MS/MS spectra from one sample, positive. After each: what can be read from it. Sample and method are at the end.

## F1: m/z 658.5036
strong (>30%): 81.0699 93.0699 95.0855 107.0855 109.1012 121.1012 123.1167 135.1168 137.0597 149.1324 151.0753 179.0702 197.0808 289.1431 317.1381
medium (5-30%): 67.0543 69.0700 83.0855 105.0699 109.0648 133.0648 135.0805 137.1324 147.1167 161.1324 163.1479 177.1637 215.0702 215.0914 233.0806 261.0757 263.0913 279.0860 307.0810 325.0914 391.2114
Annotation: Precursor ion composition C40H68NO6+; no structure assigned. Eluted at 9.3 min.
Peaks:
- 67.0543: C5H7+
- 69.0700: C5H9+
- 81.0699: C6H9+
- 83.0855: C6H11+
- 93.0699: C7H9+
- 95.0855: C7H11+
- 105.0699: C8H9+
- 107.0855: C8H11+
- 109.0648: C7H9O+
- 109.1012: C8H13+
- 121.1012: C9H13+
- 123.1167: C9H15+
- 133.0648: C9H9O+
- 135.0805: C9H11O+
- 135.1168: C10H15+
- 137.0597: C8H9O2+
- 137.1324: C10H17+
- 147.1167: C11H15+
- 149.1324: C11H17+
- 151.0753: C9H11O2+
- 161.1324: C12H17+
- 163.1479: C12H19+
- 177.1637: C13H21+
- 179.0702: C10H11O3+
- 197.0808: C10H13O4+
- 215.0702: C13H11O3+
- 215.0914: C10H15O5+
- 233.0806: C13H13O4+
- 261.0757: C14H13O5+
- 263.0913: C14H15O5+
- 279.0860: C14H15O6+
- 289.1431: C17H21O4+
- 317.1381: C18H21O5+
- 391.2114: C22H31O6+

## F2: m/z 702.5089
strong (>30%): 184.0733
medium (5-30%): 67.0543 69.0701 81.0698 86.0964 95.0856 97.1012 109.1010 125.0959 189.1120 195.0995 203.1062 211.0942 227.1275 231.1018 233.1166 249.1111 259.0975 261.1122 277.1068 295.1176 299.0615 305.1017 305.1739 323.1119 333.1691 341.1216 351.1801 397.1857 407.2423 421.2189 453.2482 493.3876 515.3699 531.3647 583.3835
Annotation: PC 30:2, C38H72NO8P, [M+H]+; phosphatidylcholine by its class-specific fragments. Only the total of carbons and double bonds is known. Eluted at 9.5 min.
Peaks:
- 67.0543: C5H7+
- 69.0701: C5H9+
- 81.0698: C6H9+
- 86.0964: C5H12N+
- 95.0856: C7H11+
- 97.1012: C7H13+
- 109.1010: C8H13+
- 125.0959: C8H13O+
- 184.0733: C5H15NO4P+
- 189.1120: C9H17O4+
- 203.1062: C13H15O2+
- 227.1275: C12H19O4+
- 231.1018: C14H15O3+
- 233.1166: C14H17O3+
- 249.1111: C14H17O4+
- 261.1122: C15H17O4+
- 277.1068: C15H17O5+
- 305.1739: C18H25O4+
- 333.1691: C19H25O5+
- 493.3876: C30H53O5+
- 515.3699: C25H56O8P+

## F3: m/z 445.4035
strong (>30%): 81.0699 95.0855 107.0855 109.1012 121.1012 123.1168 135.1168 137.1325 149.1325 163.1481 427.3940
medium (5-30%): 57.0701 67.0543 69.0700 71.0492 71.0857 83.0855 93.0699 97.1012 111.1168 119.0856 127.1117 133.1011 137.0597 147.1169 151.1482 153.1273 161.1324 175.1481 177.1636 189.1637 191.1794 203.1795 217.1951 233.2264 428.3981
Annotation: Ion C30H53O2+, likely [M+H]+ of C30H52O2; structure open. Eluted at 9.6 min.
Peaks:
- 57.0701: C4H9+
- 67.0543: C5H7+
- 69.0700: C5H9+
- 71.0492: C4H7O+
- 71.0857: C5H11+
- 81.0699: C6H9+
- 83.0855: C6H11+
- 93.0699: C7H9+
- 95.0855: C7H11+
- 97.1012: C7H13+
- 107.0855: C8H11+
- 109.1012: C8H13+
- 111.1168: C8H15+
- 119.0856: C9H11+
- 121.1012: C9H13+
- 123.1168: C9H15+
- 127.1117: C8H15O+
- 133.1011: C10H13+
- 135.1168: C10H15+
- 137.0597: C8H9O2+
- 137.1325: C10H17+
- 147.1169: C11H15+
- 149.1325: C11H17+
- 151.1482: C11H19+
- 153.1273: C10H17O+
- 161.1324: C12H17+
- 163.1481: C12H19+
- 175.1481: C13H19+
- 177.1636: C13H21+
- 189.1637: C14H21+
- 191.1794: C14H23+
- 203.1795: C15H23+
- 217.1951: C16H25+
- 233.2264: C17H29+
- 427.3940: C30H51O+ (loss of H2O)

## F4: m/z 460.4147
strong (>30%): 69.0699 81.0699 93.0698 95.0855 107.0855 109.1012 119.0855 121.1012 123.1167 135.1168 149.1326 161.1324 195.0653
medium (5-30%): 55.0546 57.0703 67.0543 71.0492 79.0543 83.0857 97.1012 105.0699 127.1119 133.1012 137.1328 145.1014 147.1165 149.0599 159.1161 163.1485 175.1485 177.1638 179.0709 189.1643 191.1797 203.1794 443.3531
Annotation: Ion C30H54NO2+, likely [M+NH4]+ of C30H50O2; structure open. Likely class: Prenol lipids. Eluted at 9.6 min.
Peaks:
- 55.0546: C4H7+
- 57.0703: C4H9+
- 67.0543: C5H7+
- 69.0699: C5H9+
- 71.0492: C4H7O+
- 79.0543: C6H7+
- 81.0699: C6H9+
- 83.0857: C6H11+
- 93.0698: C7H9+
- 95.0855: C7H11+
- 97.1012: C7H13+
- 105.0699: C8H9+
- 107.0855: C8H11+
- 109.1012: C8H13+
- 119.0855: C9H11+
- 121.1012: C9H13+
- 123.1167: C9H15+
- 127.1119: C8H15O+
- 133.1012: C10H13+
- 135.1168: C10H15+
- 137.1328: C10H17+
- 145.1014: C11H13+
- 147.1165: C11H15+
- 149.0599: C9H9O2+
- 149.1326: C11H17+
- 159.1161: C12H15+
- 161.1324: C12H17+
- 163.1485: C12H19+
- 175.1485: C13H19+
- 177.1638: C13H21+
- 189.1643: C14H21+
- 191.1797: C14H23+
- 203.1794: C15H23+
Possible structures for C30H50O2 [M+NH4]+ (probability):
- diepoxysqualene, CC(=CCCC=C(C)CCC=C(C)CCC1OC1(C)C)CCC=C(C)CCC1OC1(C)C, p=20%
- CC(=CCCC=C(C)CCC1OC1(C)C)CCC=C(C)CCC=C(C)CCC1OC1(C)C, p=3%
- not listed, p=77%

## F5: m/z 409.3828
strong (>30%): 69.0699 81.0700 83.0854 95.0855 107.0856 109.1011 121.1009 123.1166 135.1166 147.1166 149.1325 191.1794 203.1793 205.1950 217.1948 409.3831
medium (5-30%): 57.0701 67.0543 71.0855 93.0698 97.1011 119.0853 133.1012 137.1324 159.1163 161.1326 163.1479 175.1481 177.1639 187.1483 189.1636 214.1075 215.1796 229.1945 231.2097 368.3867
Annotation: Composition C30H49+; not identified further. Eluted at 10.6 min.
Peaks:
- 57.0701: C4H9+
- 67.0543: C5H7+
- 69.0699: C5H9+
- 71.0855: C5H11+
- 81.0700: C6H9+
- 83.0854: C6H11+
- 93.0698: C7H9+
- 95.0855: C7H11+
- 97.1011: C7H13+
- 107.0856: C8H11+
- 109.1011: C8H13+
- 119.0853: C9H11+
- 121.1009: C9H13+
- 123.1166: C9H15+
- 133.1012: C10H13+
- 135.1166: C10H15+
- 137.1324: C10H17+
- 147.1166: C11H15+
- 149.1325: C11H17+
- 159.1163: C12H15+
- 161.1326: C12H17+
- 163.1479: C12H19+
- 175.1481: C13H19+
- 177.1639: C13H21+
- 187.1483: C14H19+
- 189.1636: C14H21+
- 191.1794: C14H23+
- 203.1793: C15H23+
- 205.1950: C15H25+
- 215.1796: C16H23+
- 217.1948: C16H25+
- 229.1945: C17H25+
- 231.2097: C17H27+
- 409.3831: precursor

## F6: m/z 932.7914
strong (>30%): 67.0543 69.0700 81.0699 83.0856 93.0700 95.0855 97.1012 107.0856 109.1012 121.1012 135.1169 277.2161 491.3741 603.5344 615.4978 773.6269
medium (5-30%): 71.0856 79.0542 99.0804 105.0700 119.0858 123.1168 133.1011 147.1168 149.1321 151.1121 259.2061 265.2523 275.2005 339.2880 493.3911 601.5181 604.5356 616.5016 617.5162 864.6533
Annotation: Composition C57H106NO8+; not identified further. Eluted at 10.8 min.
Peaks:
- 67.0543: C5H7+
- 69.0700: C5H9+
- 71.0856: C5H11+
- 79.0542: C6H7+
- 81.0699: C6H9+
- 83.0856: C6H11+
- 93.0700: C7H9+
- 95.0855: C7H11+
- 97.1012: C7H13+
- 99.0804: C6H11O+
- 105.0700: C8H9+
- 107.0856: C8H11+
- 109.1012: C8H13+
- 119.0858: C9H11+
- 121.1012: C9H13+
- 123.1168: C9H15+
- 133.1011: C10H13+
- 135.1169: C10H15+
- 147.1168: C11H15+
- 149.1321: C11H17+
- 151.1121: C10H15O+
- 259.2061: C18H27O+
- 265.2523: C18H33O+
- 275.2005: C18H27O2+
- 277.2161: C18H29O2+
- 491.3741: C30H51O5+
- 493.3911: C33H51NO2+•
- 601.5181: C39H69O4+
- 603.5344: C39H71O4+
- 615.4978: C39H67O5+
- 773.6269: C48H85O7+

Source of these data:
Organism: Alternaria
Instrument: Q Exactive
Extract: ethyl acetate
Method: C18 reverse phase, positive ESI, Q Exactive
Material: fungal culture extract
Time: 3 weeks
Title: Chemical and Genetic Fungal Diversity
